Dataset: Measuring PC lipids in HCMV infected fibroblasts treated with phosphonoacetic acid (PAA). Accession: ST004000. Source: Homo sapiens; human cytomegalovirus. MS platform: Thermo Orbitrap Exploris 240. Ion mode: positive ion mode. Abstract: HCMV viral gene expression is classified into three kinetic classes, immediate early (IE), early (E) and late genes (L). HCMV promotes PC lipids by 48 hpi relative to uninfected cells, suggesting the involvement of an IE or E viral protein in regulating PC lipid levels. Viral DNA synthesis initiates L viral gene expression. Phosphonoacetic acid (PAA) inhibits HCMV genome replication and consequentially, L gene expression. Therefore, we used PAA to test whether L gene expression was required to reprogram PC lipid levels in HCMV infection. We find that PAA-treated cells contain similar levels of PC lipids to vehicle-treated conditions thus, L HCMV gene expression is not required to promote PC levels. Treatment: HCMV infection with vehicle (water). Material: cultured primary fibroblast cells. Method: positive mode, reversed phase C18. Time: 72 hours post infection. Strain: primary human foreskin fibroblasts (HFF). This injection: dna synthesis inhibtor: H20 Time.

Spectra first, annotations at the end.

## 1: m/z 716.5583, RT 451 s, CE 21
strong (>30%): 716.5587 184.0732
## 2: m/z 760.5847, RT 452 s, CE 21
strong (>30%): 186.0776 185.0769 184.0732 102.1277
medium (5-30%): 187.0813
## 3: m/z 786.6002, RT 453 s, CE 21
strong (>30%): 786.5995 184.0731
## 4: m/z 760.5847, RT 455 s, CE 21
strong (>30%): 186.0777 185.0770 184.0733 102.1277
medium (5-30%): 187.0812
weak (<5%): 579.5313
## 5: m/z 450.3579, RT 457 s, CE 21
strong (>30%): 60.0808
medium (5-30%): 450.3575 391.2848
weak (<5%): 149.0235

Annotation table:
1 (716.5583): Likely formula C40H78NO7P ([M+H]+, ion C40H79NO7P+). Likely class: Glycerophospholipids.
Peak formulas, by exact mass: 184.0732: C5H15NO4P+; 716.5587: precursor
2 (760.5847): phosphatidylcholine; PC 34:1; C42H82NO8P; [M+H]+.
Peak formulas, by exact mass: 102.1277: C6H16N+; 184.0732: C5H15NO4P+
3 (786.6002): Composition C44H85NO8P+; not identified further. Likely class: Glycerophospholipids.
Peak formulas, by exact mass: 184.0731: C5H15NO4P+; 786.5995: precursor
4 (760.5847): Level 3: PC 34:1 | C42H82NO8P | [M+H]+.
Peak formulas, by exact mass: 102.1277: C6H16N+; 184.0733: C5H15NO4P+
5 (450.3579): Composition C27H48NO4+; not identified further.
Peak formulas, by exact mass: 60.0808: C3H10N+; 149.0235: C8H5O3+; 391.2848: C24H39O4+; 450.3575: precursor
